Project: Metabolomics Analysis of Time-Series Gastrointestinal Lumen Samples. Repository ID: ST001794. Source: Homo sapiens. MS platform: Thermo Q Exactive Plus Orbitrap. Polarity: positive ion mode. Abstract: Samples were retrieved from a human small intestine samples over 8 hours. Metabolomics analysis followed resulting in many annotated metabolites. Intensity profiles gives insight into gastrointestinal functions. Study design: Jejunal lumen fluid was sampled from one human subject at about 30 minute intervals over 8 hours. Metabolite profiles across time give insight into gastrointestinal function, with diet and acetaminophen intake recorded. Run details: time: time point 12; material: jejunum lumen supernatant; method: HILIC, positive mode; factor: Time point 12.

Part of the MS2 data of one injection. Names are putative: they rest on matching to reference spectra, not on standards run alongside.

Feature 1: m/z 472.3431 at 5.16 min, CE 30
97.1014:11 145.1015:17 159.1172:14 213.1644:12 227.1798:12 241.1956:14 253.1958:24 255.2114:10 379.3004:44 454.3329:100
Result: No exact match. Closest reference: glycocholic acid, CC(CCC(=O)NCC(=O)O)C1CCC2C3C(O)CC4CC(O)CCC4(C)C3CC(O)C12C ([M+H-2H2O]+ 430.2952), shifted by +42.0470 (+C3H6). Ion formula C29H46NO4+. The link is tentative.
Annotated peaks: 454.3329 = C29H44NO3+ loss of H2O; 379.3004 = C27H39O+ loss of C2H7NO3; 255.2114 = C19H27+; 253.1958 = C19H25+; 241.1956 = C18H25+; 227.1798 = C17H23+; 213.1644 = C16H21+; 159.1172 = C12H15+; 145.1015 = C11H13+

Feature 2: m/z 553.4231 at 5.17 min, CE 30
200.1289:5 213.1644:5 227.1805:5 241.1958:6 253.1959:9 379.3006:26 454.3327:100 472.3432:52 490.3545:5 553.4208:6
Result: C31H57N2O6+; most likely C31H53NO6 as [M+NH4]+. No structure assigned.
Annotated peaks: 553.4208 = precursor; 490.3545 = C29H48NO5+ loss of C2H9NO; 472.3432 = C29H46NO4+ loss of C2H11NO2; 454.3327 = C29H44NO3+ loss of C2H13NO3; 253.1959 = C19H25+; 241.1958 = C18H25+; 227.1805 = C17H23+; 213.1644 = C16H21+; 200.1289 = C10H18NO3+

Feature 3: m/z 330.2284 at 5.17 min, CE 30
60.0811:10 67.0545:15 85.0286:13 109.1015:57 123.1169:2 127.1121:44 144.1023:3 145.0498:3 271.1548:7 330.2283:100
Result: C17H32NO5+; most likely C17H31NO5 as [M+H]+. No structure assigned.
Annotated peaks: 330.2283 = precursor; 271.1548 = C14H23O5+ loss of C3H9N; 145.0498 = C6H9O4+ loss of C11H23NO; 144.1023 = C7H14NO2+ loss of C10H18O3; 127.1121 = C8H15O+; 109.1015 = C8H13+; 85.0286 = C4H5O2+; 67.0545 = C5H7+; 60.0811 = C3H10N+

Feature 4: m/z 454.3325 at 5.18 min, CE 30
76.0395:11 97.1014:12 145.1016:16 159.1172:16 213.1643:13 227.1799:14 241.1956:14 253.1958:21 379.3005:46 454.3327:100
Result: Composition C29H44NO3+; not identified further. Likely class: Steroids and steroid derivatives.
Annotated peaks: 454.3327 = precursor; 379.3005 = C27H39O+ loss of C2H5NO2; 253.1958 = C19H25+; 241.1956 = C18H25+; 227.1799 = C17H23+; 213.1643 = C16H21+; 159.1172 = C12H15+; 145.1016 = C11H13+; 97.1014 = C7H13+; 76.0395 = C2H6NO2+

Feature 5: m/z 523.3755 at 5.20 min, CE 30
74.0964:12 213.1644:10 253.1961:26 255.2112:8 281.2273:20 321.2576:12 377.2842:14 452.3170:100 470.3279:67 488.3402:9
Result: C29H51N2O6+; most likely C29H47NO6 as [M+NH4]+. No structure assigned.
Annotated peaks: 470.3279 = C29H44NO4+ loss of 2 H2O + NH3; 452.3170 = C29H42NO3+ loss of H9NO3; 377.2842 = C27H37O+ loss of C2H14N2O5; 281.2273 = C21H29+; 255.2112 = C19H27+; 253.1961 = C19H25+; 213.1644 = C16H21+; 74.0964 = C4H12N+

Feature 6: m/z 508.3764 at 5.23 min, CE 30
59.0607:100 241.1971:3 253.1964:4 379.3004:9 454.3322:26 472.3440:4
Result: Unassigned.

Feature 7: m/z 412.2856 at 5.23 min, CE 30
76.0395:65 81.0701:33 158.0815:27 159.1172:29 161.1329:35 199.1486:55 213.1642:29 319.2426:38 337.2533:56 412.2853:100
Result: Level 3: related to the [M+H-2H2O]+ ion of Glycoursodeoxycholic acid, CC(CCC(=O)NCC(=O)O)C1CCC2C3C(O)CC4CC(O)CCC4(C)C3CCC12C, with -H2 (-2.0157 Da). Ion formula C26H38NO3+. The scaffold is a hypothesis.
Annotated peaks: 412.2853 = precursor; 337.2533 = C24H33O+ loss of C2H5NO2; 319.2426 = C24H31+ loss of C2H7NO3; 213.1642 = C16H21+ loss of C10H17NO3; 199.1486 = C15H19+; 161.1329 = C12H17+; 159.1172 = C12H15+; 158.0815 = C7H12NO3+; 81.0701 = C6H9+; 76.0395 = C2H6NO2+

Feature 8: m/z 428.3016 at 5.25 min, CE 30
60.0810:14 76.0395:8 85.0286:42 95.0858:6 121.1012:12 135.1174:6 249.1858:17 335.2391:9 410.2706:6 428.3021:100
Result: CAR 16:2;O2, C23H41NO6, [M+H]+; acylcarnitine by its class-specific fragments.
Annotated peaks: 428.3021 = precursor; 249.1858 = C16H25O2+ loss of C7H17NO4; 135.1174 = C10H15+; 121.1012 = C9H13+; 95.0858 = C7H11+; 85.0286 = C4H5O2+; 76.0395 = C2H6NO2+; 60.0810 = C3H10N+

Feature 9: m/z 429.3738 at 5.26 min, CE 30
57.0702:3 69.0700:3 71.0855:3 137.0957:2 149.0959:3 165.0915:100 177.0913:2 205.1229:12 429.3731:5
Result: Composition C29H49O2+; not identified further.
Annotated peaks: 429.3731 = precursor; 205.1229 = C13H17O2+; 165.0915 = C10H13O2+

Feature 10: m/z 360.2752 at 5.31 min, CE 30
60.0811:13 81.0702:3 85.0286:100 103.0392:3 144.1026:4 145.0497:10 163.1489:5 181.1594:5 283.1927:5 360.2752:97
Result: acylcarnitine; CAR 12:0;O; C19H37NO5; [M+H]+. Only the carbons, unsaturation and extra oxygens of the chain are known.
Annotated peaks: 360.2752 = precursor; 181.1594 = C12H21O+ loss of C7H17NO4; 163.1489 = C12H19+ loss of C7H19NO5; 145.0497 = C6H9O4+; 144.1026 = C7H14NO2+; 85.0286 = C4H5O2+; 60.0811 = C3H10N+

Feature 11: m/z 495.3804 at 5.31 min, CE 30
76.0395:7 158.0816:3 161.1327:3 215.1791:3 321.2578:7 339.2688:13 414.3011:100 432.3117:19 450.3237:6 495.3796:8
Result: C28H51N2O5+; most likely C28H47NO5 as [M+NH4]+. No structure assigned.
Annotated peaks: 495.3796 = precursor; 450.3237 = C26H44NO5+ loss of C2H7N; 432.3117 = C26H42NO4+ loss of C2H9NO; 414.3011 = C26H40NO3+ loss of C2H11NO2; 76.0395 = C2H6NO2+
Possible structures for C28H47NO5 [M+NH4]+ (probability): CCOC(=O)CNC(=O)CCC(C)C1CCC2C3CCC4CC(O)CCC4(C)C3CC(O)C12C, p=6%; CCOC(=O)CNC(=O)CCC(C)C1CCC2C3C(O)CC4CC(O)CCC4(C)C3CCC12C, p=6%; CCOC1CCC2(C)C(C1)CC(O)C1C2CCC2(C)C(C(C)CCC(=O)NCC(=O)O)CCC12 (in silico), p=3%; not listed, p=85%

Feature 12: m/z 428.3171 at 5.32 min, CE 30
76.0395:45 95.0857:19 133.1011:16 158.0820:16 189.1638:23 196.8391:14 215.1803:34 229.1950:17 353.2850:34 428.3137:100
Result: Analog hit: Glycoursodeoxycholic acid | CC(CCC(=O)NCC(=O)O)C1CCC2C3C(O)CC4CC(O)CCC4(C)C3CCC12C | [M+H-2H2O]+ | delta +14.0157 | +CH2. Ion formula C27H42NO3+. Probably one more CH2 (methylated form or homolog); the site is not known. The formula is firmer than the structure.
Annotated peaks: 428.3137 = precursor; 353.2850 = C25H37O+ loss of C2H5NO2; 229.1950 = C17H25+ loss of C10H17NO3; 215.1803 = C16H23+; 189.1638 = C14H21+; 158.0820 = C7H12NO3+; 133.1011 = C10H13+; 95.0857 = C7H11+; 76.0395 = C2H6NO2+

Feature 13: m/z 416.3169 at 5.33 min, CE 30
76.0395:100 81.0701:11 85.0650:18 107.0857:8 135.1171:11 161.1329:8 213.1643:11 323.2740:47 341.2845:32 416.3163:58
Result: Composition C26H42NO3+; not identified further. Likely class: Steroids and steroid derivatives.
Annotated peaks: 416.3163 = precursor; 341.2845 = C24H37O+ loss of C2H5NO2; 323.2740 = C24H35+ loss of C2H7NO3; 213.1643 = C16H21+; 161.1329 = C12H17+; 135.1171 = C10H15+; 107.0857 = C8H11+; 85.0650 = C5H9O+; 81.0701 = C6H9+; 76.0395 = C2H6NO2+

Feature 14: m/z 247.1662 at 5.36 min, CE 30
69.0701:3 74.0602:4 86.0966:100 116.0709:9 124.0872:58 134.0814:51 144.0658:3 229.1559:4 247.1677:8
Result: Composition C11H23N2O4+; not identified further.
Annotated peaks: 247.1677 = precursor; 134.0814 = C5H12NO3+ loss of C6H11NO; 116.0709 = C5H10NO2+ loss of C6H13NO2; 86.0966 = C5H12N+ loss of C6H11NO4; 74.0602 = C3H8NO+ loss of C8H15NO3

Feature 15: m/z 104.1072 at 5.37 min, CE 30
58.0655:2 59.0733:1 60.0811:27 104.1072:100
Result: Composition C5H14NO+; not identified further. Possibly formed in the source.
Annotated peaks: 104.1072 = precursor; 60.0811 = C3H10N+ loss of C2H4O; 58.0655 = C3H8N+ loss of C2H6O

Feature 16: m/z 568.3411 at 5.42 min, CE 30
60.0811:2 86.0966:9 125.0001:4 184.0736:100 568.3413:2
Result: Composition C30H51NO7P+; not identified further. Likely class: Glycerophospholipids.
Annotated peaks: 568.3413 = precursor; 184.0736 = C5H15NO4P+; 125.0001 = C2H6O4P+; 86.0966 = C5H12N+

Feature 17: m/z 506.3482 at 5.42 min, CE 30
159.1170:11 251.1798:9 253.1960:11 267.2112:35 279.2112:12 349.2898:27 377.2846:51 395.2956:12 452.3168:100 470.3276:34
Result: Composition C29H48NO6+; not identified further. Likely class: Steroids and steroid derivatives.
Annotated peaks: 470.3276 = C29H44NO4+ loss of 2 H2O; 452.3168 = C29H42NO3+ loss of 3 H2O; 395.2956 = C27H39O2+ loss of C2H9NO4; 377.2846 = C27H37O+ loss of C2H11NO5; 349.2898 = C26H37+ loss of C3H11NO6; 267.2112 = C20H27+; 253.1960 = C19H25+; 251.1798 = C19H23+; 159.1170 = C12H15+

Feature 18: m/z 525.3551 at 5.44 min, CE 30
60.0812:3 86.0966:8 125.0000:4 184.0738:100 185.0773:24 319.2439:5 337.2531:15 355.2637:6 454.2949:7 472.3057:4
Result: Unknown.

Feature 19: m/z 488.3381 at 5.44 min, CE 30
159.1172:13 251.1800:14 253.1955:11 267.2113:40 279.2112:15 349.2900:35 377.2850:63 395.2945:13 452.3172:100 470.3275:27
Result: Composition C29H46NO5+; not identified further.
Annotated peaks: 470.3275 = C29H44NO4+ loss of H2O; 452.3172 = C29H42NO3+ loss of 2 H2O; 395.2945 = C27H39O2+ loss of C2H7NO3; 377.2850 = C27H37O+ loss of C2H9NO4; 349.2900 = C26H37+ loss of C3H9NO5; 279.2112 = C21H27+; 267.2113 = C20H27+; 253.1955 = C19H25+; 251.1800 = C19H23+; 159.1172 = C12H15+

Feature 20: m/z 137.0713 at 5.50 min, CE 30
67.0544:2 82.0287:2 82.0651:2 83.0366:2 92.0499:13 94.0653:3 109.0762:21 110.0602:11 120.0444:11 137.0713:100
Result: Composition C7H9N2O+; not identified further.
Annotated peaks: 137.0713 = precursor; 120.0444 = C7H6NO+ loss of NH3; 110.0602 = C6H8NO+ loss of HCN; 109.0762 = C6H9N2+ loss of CO; 94.0653 = C6H8N+ loss of HNCO; 92.0499 = C6H6N+ loss of CH3NO; 82.0651 = C5H8N+ loss of C2HNO; 82.0287 = C4H4NO+ loss of C3H5N; 67.0544 = C5H7+ loss of C2H2N2O

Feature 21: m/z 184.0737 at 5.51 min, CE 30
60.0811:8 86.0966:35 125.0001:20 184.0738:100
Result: Composition C5H15NO4P+; not identified further. Possibly formed in the source.
Annotated peaks: 184.0738 = precursor; 125.0001 = C2H6O4P+ loss of C3H9N; 86.0966 = C5H12N+ loss of H3PO4; 60.0811 = C3H10N+ loss of C2H5O4P

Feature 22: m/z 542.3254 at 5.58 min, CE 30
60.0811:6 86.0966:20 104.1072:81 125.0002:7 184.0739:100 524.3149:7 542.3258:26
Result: Fragments are those of a lysophosphatidylcholine. Mass fits LPC 20:5, C28H48NO7P, as [M+H]+. The chain is known only by its carbons and double bonds.
Annotated peaks: 542.3258 = precursor; 524.3149 = C28H47NO6P+ loss of H2O; 184.0739 = C5H15NO4P+; 125.0002 = C2H6O4P+; 104.1072 = C5H14NO+; 86.0966 = C5H12N+; 60.0811 = C3H10N+

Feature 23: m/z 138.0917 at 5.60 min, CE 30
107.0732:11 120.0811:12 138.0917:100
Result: C8H12NO+; most likely C8H11NO as [M+H]+. No structure assigned.
Annotated peaks: 138.0917 = precursor; 120.0811 = C8H10N+ loss of H2O; 107.0732 = C7H9N+•
Possible structures for C8H11NO [M+H]+ (probability): 2-(6-methyl-3-pyridinyl)ethanol, Cc1ccc(CCO)cn1, p=11%; not listed, p=89%

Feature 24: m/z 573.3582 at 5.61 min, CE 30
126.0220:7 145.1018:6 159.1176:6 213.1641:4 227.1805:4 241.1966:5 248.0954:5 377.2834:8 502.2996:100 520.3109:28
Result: C29H53N2O7S+; most likely C29H49NO7S as [M+NH4]+. No structure assigned. Likely class: Steroids and steroid derivatives.
Annotated peaks: 520.3109 = C29H46NO5S+ loss of 2 H2O + NH3; 502.2996 = C29H44NO4S+ loss of H9NO3; 377.2834 = C19H41N2O3S+ loss of C10H12O4; 248.0954 = C10H18NO4S+; 241.1966 = C18H25+; 227.1805 = C17H23+; 213.1641 = C16H21+; 159.1176 = C12H15+; 145.1018 = C11H13+; 126.0220 = C2H8NO3S+
Possible structures for C29H49NO7S [M+NH4]+ (probability): CC(=CCCC(C)C1CCC2C3C(O)CC4CC(O)CCC4(C)C3CC(O)C12C)C(=O)NCCS(=O)(=O)O (in silico), p=15%; not listed, p=85%

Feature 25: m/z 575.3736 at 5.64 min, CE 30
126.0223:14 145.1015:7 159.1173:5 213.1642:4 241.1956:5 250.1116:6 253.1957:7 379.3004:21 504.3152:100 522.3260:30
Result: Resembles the [M+NH4]+ spectrum of trihydroxycholestanoic acid (CC(CCCC(C)C1CCC2C3C(O)CC4CC(O)CCC4(C)C3CC(O)C12C)C(=O)O, m/z 468.3684); the precursor differs by +C2H5NO2S. So [M+NH4]+ of C29H51NO7S. Probably taurine added as an amide; the site is not known. The link is tentative.
Annotated peaks: 522.3260 = C29H48NO5S+ loss of 2 H2O + NH3; 504.3152 = C29H46NO4S+ loss of H9NO3; 253.1957 = C19H25+; 241.1956 = C18H25+; 213.1642 = C16H21+; 159.1173 = C12H15+; 145.1015 = C11H13+

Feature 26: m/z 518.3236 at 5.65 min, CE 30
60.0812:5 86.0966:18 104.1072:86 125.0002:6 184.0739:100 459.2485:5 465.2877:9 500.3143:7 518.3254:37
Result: Composition C24H50NNaO7P+; not identified further. This ion alone may not settle the call.
Annotated peaks: 518.3254 = precursor; 459.2485 = C21H41NaO7P+ loss of C3H9N; 104.1072 = C5H14NO+; 86.0966 = C5H12N+; 60.0812 = C3H10N+

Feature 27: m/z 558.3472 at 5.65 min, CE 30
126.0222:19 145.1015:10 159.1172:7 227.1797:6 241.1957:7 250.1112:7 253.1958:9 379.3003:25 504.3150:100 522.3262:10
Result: Level 3: related to the [M+H]+ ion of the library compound, CC(CCCNCCS(=O)(=O)O)C1CCC2C3C(O)CC4CC(O)CCC4(C)C3CC(O)C12C, with +C3H4O (+56.0262 Da). Formula C29H51NO7S, [M+H]+. Treat the relationship as a lead only.
Annotated peaks: 522.3262 = C29H48NO5S+ loss of 2 H2O; 504.3150 = C29H46NO4S+ loss of 3 H2O; 379.3003 = C27H39O+ loss of C2H13NO6S; 253.1958 = C19H25+; 250.1112 = C10H20NO4S+; 227.1797 = C17H23+; 159.1172 = C12H15+; 145.1015 = C11H13+; 126.0222 = C2H8NO3S+

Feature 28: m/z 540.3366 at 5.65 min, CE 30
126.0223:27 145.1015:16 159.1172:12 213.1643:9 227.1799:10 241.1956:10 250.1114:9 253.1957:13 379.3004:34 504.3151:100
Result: Level 3: related to the [M+H]+ ion of Tauro-Obeticholic acid, CCC1C(O)C2C3CCC(C(C)CCC(=O)NCCS(=O)(=O)O)C3(C)CCC2C2(C)CCC(O)CC12, with +C (+12.0000 Da). Ion C29H50NO6S+, neutral C29H49NO6S. The formula is firmer than the structure.
Annotated peaks: 504.3151 = C29H46NO4S+ loss of 2 H2O; 379.3004 = C27H39O+ loss of C2H11NO5S; 241.1956 = C18H25+; 213.1643 = C16H21+; 159.1172 = C12H15+; 145.1015 = C11H13+; 126.0223 = C2H8NO3S+

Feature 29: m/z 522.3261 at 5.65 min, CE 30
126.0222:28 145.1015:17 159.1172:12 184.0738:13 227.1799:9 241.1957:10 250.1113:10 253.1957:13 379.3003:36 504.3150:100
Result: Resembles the [M+H-2H2O]+ spectrum of Taurocholic acid (CC(CCC(=O)NCCS(=O)(=O)O)C1CCC2C3C(O)CC4CC(O)CCC4(C)C3CC(O)C12C, m/z 480.2778); the precursor differs by +C3H6. That gives C29H48NO5S+. The scaffold is a hypothesis. May be an in-source fragment of 25.
Annotated peaks: 504.3150 = C29H46NO4S+ loss of H2O; 379.3003 = C27H39O+ loss of C2H9NO4S; 253.1957 = C19H25+; 250.1113 = C10H20NO4S+; 241.1957 = C18H25+; 227.1799 = C17H23+; 159.1172 = C12H15+; 145.1015 = C11H13+; 126.0222 = C2H8NO3S+

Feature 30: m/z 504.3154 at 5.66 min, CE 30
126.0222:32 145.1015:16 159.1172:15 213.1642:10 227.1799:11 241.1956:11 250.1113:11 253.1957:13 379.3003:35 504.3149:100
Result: Composition C29H46NO4S+; not identified further. This ion alone may not settle the call.
Annotated peaks: 504.3149 = precursor; 379.3003 = C27H39O+ loss of C2H7NO3S; 253.1957 = C19H25+; 250.1113 = C10H20NO4S+; 241.1956 = C18H25+; 227.1799 = C17H23+; 213.1642 = C16H21+; 159.1172 = C12H15+; 145.1015 = C11H13+; 126.0222 = C2H8NO3S+

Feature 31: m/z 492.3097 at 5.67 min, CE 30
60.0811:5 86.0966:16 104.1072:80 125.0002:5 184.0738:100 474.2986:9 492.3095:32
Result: Level 3: LPC 16:2 | C24H46NO7P | [M+H]+.
Annotated peaks: 492.3095 = precursor; 474.2986 = C24H45NO6P+ loss of H2O; 184.0738 = C5H15NO4P+; 125.0002 = C2H6O4P+; 104.1072 = C5H14NO+; 86.0966 = C5H12N+; 60.0811 = C3H10N+

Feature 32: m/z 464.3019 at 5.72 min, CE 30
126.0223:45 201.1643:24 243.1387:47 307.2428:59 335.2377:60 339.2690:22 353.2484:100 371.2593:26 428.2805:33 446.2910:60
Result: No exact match. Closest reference: a known compound, CC(CCC(=O)OCCN)C1CCC2C3C(O)CC4CC(O)CCC4(C)C3CC(=O)C12C ([M+H]+ 450.3214), shifted by +13.9793 (+O -H2). Ion C26H42NO6+, neutral C26H41NO6. The link is tentative.
Annotated peaks: 446.2910 = C26H40NO5+ loss of H2O; 428.2805 = C26H38NO4+ loss of 2 H2O; 371.2593 = C24H35O3+ loss of C2H7NO3; 353.2484 = C24H33O2+ loss of C2H9NO4; 335.2377 = C24H31O+ loss of C2H11NO5; 307.2428 = C23H31+ loss of C3H11NO6; 243.1387 = C16H19O2+

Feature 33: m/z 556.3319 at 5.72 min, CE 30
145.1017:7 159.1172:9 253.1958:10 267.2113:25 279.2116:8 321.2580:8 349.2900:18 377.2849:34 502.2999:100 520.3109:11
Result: Composition C29H50NO7S+; not identified further. Likely class: Steroids and steroid derivatives.
Annotated peaks: 520.3109 = C29H46NO5S+ loss of 2 H2O; 502.2999 = C29H44NO4S+ loss of 3 H2O; 377.2849 = C27H37O+ loss of C2H13NO6S; 349.2900 = C26H37+; 279.2116 = C21H27+; 267.2113 = C20H27+; 253.1958 = C19H25+; 159.1172 = C12H15+; 145.1017 = C11H13+

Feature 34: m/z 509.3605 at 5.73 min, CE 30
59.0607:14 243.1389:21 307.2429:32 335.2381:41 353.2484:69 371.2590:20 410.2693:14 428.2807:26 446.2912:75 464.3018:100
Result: C28H49N2O6+; most likely C28H45NO6 as [M+NH4]+. No structure assigned.
Annotated peaks: 464.3018 = C26H42NO6+ loss of C2H7N; 446.2912 = C26H40NO5+ loss of C2H9NO; 428.2807 = C26H38NO4+ loss of C2H11NO2; 410.2693 = C26H36NO3+ loss of C2H13NO3; 243.1389 = C16H19O2+; 59.0607 = C2H7N2+
Possible structures for C28H45NO6 [M+NH4]+ (probability): CC(CCC(=O)NCCCC(=O)O)C1CCC2C3C(O)CC4CC(O)CCC4(C)C3CC(=O)C12C (in silico), p=19%; not listed, p=81%

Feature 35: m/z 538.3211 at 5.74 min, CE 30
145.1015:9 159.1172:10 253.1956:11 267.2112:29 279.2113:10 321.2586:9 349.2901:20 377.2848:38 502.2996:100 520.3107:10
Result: Composition C29H48NO6S+; not identified further. Likely class: Steroids and steroid derivatives.
Annotated peaks: 520.3107 = C29H46NO5S+ loss of H2O; 502.2996 = C29H44NO4S+ loss of 2 H2O; 377.2848 = C27H37O+ loss of C2H11NO5S; 349.2901 = C26H37+ loss of C3H11NO6S; 321.2586 = C24H33+; 279.2113 = C21H27+; 267.2112 = C20H27+; 253.1956 = C19H25+; 159.1172 = C12H15+; 145.1015 = C11H13+

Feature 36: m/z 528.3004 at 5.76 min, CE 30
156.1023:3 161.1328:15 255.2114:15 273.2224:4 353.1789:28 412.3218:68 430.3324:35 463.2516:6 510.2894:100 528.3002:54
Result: C27H46NO7S+; most likely C27H45NO7S as [M+H]+. No structure assigned. Likely class: Steroids and steroid derivatives.
Annotated peaks: 528.3002 = precursor; 510.2894 = C27H44NO6S+ loss of H2O; 463.2516 = C26H39O5S+ loss of CH7NO2; 430.3324 = C27H44NO3+ loss of H2O4S; 353.1789 = C19H29O4S+ loss of C8H17NO3; 255.2114 = C19H27+; 161.1328 = C12H17+

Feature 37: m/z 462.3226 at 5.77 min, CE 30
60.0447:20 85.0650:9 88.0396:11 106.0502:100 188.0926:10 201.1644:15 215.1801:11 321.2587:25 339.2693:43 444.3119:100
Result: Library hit: Ser-CDCA; C27H45NO6; [M+H-H2O]+; C12(C)CCC(O)CC1CC(O)C1C2CCC2(C)C(C(C)CCC(=O)NC(CO)C(=O)O)CCC12. The isomer Ser-HDCA (CC(CCC(=O)NC(CO)C(=O)O)C1CCC2C3CC(O)C4CC(O)CCC4(C)C3CCC12C) fits about as well.
Annotated peaks: 444.3119 = C27H42NO4+ loss of H2O; 339.2693 = C24H35O+ loss of C3H9NO4; 321.2587 = C24H33+ loss of C3H11NO5; 215.1801 = C16H23+; 201.1644 = C15H21+; 188.0926 = C8H14NO4+; 106.0502 = C3H8NO3+; 88.0396 = C3H6NO2+; 85.0650 = C5H9O+

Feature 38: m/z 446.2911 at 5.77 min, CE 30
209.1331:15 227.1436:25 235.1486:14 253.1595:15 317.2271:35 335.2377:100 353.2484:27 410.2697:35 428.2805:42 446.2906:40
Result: Composition C26H40NO5+; not identified further. Likely class: Steroids and steroid derivatives.
Annotated peaks: 446.2906 = precursor; 428.2805 = C26H38NO4+ loss of H2O; 410.2697 = C26H36NO3+ loss of 2 H2O; 353.2484 = C24H33O2+ loss of C2H7NO3; 335.2377 = C24H31O+ loss of C2H9NO4; 317.2271 = C24H29+ loss of C2H11NO5; 253.1595 = C18H21O+ loss of C8H19NO4; 235.1486 = C18H19+; 227.1436 = C16H19O+; 209.1331 = C16H17+
